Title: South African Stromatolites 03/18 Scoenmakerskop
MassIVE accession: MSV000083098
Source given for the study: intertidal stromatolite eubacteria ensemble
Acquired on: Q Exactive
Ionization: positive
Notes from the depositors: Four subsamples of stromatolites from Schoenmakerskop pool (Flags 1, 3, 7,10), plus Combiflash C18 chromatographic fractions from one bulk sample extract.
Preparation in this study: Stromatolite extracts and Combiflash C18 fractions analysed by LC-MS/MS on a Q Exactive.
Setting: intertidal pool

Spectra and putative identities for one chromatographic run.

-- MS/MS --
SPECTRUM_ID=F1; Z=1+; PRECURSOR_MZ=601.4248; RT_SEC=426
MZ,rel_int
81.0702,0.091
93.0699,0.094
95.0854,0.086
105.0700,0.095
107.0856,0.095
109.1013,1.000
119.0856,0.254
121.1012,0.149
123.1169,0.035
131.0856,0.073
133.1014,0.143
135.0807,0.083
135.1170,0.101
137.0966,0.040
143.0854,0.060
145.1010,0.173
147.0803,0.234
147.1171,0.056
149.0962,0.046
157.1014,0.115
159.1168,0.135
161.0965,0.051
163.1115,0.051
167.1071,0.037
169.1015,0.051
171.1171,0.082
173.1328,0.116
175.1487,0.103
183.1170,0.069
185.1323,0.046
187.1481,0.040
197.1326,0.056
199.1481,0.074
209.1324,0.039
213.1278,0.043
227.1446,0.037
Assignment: The ion is C40H57O4+.

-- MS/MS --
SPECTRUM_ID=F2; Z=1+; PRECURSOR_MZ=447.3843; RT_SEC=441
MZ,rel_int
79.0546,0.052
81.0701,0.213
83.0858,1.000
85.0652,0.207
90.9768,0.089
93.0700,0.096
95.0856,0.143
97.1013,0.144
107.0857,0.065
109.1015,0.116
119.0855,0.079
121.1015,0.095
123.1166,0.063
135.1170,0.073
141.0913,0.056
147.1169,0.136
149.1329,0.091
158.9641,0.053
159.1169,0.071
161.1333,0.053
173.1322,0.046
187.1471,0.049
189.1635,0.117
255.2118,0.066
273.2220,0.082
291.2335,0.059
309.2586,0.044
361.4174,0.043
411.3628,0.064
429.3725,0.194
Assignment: The ion is C29H51O3+.

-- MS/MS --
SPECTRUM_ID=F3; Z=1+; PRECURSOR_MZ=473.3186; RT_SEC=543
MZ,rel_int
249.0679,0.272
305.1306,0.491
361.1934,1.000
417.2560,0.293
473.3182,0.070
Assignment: Likely formula C29H45O3P ([M+H]+, ion C29H46O3P+). Likely class: Benzene and substituted derivatives.
Ranked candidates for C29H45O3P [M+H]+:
  CC(C)(C)c1ccc(OP(C)(=O)Oc2ccc(C(C)(C)C)cc2C(C)(C)C)c(C(C)(C)C)c1 25%
  bis(2,4-ditert-butylphenyl) methyl phosphite, COP(Oc1ccc(C(C)(C)C)cc1C(C)(C)C)Oc1ccc(C(C)(C)C)cc1C(C)(C)C 14%
  Cc1cc(C(C)(C)C)c(OP(O)Oc2ccc(C(C)(C)C)cc2C(C)(C)C)c(C(C)(C)C)c1 11%
  other 50%

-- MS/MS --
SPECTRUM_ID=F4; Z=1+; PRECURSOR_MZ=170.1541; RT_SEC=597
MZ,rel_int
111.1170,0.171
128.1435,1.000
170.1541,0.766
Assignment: Likely formula C10H19NO ([M+H]+, ion C10H20NO+).

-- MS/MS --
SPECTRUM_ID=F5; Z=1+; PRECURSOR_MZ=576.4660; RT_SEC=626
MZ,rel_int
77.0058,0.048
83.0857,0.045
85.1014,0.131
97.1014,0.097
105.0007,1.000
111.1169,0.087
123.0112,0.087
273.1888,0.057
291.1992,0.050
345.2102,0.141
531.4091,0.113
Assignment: The ion is C32H66NO5S+. Likely class: Carboxylic acids and derivatives.

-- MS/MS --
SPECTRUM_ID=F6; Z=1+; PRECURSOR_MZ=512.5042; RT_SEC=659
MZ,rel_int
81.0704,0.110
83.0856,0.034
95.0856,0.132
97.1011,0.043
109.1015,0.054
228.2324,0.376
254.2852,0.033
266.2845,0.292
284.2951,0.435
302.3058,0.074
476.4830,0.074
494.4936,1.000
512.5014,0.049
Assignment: Likely formula C32H65NO3 ([M+H]+, ion C32H66NO3+). Likely class: Sphingolipids.

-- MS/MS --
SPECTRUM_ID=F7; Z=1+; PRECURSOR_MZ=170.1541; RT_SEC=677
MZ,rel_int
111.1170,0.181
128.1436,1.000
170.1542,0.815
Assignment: Likely formula C10H19NO ([M+H]+, ion C10H20NO+).

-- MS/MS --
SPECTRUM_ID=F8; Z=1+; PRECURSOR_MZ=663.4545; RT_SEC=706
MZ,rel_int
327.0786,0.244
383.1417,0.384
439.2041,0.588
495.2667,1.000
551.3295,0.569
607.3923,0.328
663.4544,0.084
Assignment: [M+H]+ of Tris(2,4-di-tert-butylphenyl)phosphate (C42H63O4P); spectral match. CC(C)(C)c1ccc(OP(=O)(Oc2ccc(C(C)(C)C)cc2C(C)(C)C)Oc2ccc(C(C)(C)C)cc2C(C)(C)C)c(C(C)(C)C)c1. Class: Organic phosphoric acids and derivatives.
